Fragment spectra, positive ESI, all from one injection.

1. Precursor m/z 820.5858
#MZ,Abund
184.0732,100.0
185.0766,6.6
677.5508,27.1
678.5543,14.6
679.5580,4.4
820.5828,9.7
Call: Ion formula C47H83NO8P+; adduct and structure open. Confidence 0.99. It comes off at 625 s.

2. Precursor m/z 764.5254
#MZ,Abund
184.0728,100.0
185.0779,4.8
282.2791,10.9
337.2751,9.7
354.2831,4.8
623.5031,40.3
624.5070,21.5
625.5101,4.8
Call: Ion formula C43H75NO8P+; adduct and structure open. Confidence 0.99. It comes off at 631 s.

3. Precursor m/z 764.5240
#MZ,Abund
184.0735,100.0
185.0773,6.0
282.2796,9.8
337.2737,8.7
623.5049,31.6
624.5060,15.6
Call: Ion formula C43H75NO8P+; adduct and structure open. Confidence 0.99. It comes off at 632 s.

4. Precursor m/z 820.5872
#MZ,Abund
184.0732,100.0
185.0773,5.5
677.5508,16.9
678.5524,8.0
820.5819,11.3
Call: Ion formula C47H83NO8P+; adduct and structure open. Likely class: Glycerophospholipids. Confidence 0.99. It comes off at 633 s.

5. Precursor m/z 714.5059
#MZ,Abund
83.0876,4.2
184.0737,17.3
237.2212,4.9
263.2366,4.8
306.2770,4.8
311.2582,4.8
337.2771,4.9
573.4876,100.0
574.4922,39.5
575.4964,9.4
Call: Ion formula C39H73NO8P+; adduct and structure open. Confidence 1.00. It comes off at 634 s.

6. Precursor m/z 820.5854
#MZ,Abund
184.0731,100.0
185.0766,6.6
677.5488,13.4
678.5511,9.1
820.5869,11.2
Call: Ion formula C47H83NO8P+; adduct and structure open. Confidence 0.99. It comes off at 635 s.

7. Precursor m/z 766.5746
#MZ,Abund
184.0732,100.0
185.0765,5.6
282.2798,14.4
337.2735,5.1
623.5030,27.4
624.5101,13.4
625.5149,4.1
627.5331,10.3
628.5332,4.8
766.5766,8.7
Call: Lipid: PC O-36:5 (C44H80NO7P, [M+H]+). Only the total of carbons and double bonds is known. It comes off at 636 s.

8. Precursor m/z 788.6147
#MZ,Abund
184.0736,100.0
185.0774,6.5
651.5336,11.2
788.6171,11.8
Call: Fragments are those of a phosphatidylcholine. Mass fits PC 36:1, C44H86NO8P, as [M+H]+. It comes off at 638 s.

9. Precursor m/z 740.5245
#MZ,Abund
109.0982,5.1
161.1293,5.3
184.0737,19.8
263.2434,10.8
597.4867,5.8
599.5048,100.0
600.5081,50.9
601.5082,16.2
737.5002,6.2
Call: Ion formula C41H75NO8P+; adduct and structure open. Confidence 1.00. It comes off at 656 s.

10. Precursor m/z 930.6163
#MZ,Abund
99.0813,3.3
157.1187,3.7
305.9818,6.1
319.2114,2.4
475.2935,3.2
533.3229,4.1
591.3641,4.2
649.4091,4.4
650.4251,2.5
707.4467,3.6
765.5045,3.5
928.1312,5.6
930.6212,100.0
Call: Unassigned. It comes off at 677 s.

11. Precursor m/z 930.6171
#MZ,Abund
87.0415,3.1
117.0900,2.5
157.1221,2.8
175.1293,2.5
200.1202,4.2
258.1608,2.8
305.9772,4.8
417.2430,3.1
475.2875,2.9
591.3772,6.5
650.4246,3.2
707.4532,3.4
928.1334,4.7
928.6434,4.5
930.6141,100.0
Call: Unknown. It comes off at 680 s.

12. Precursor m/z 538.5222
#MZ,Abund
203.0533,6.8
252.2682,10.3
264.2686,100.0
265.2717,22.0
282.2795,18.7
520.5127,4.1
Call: Head-group and chain ions give ceramide: Cer 18:1;O2/16:0, C34H67NO3, [M+H]+. Double-bond positions are not determined. It comes off at 682 s.

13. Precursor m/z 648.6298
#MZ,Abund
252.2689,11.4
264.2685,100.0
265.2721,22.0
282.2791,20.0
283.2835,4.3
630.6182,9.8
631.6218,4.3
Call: Fragments are those of a ceramide. Mass fits Cer 18:1;O2/24:1, C42H81NO3, as [M+H]+. It comes off at 708 s.

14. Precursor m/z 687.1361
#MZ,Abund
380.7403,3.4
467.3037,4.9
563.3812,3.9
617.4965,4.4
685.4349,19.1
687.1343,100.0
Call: No annotation. It comes off at 725 s.

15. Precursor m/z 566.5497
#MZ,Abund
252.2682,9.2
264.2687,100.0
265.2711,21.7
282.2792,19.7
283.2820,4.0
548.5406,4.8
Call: ceramide; Cer 18:1;O2/18:0; C36H71NO3; [M+H]+. Double-bond positions are not determined. It comes off at 727 s.

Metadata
Source given for the study: food metagenome
Instrument: maXis
Extract: ethanol
Method: C18 RP-UHPLC, maXis Impact QTOF, positive mode
Treatment: raw
Material: chicken thigh
Project: Qiime2 Metabolomics Plugin - Tutorial - Categorical Data
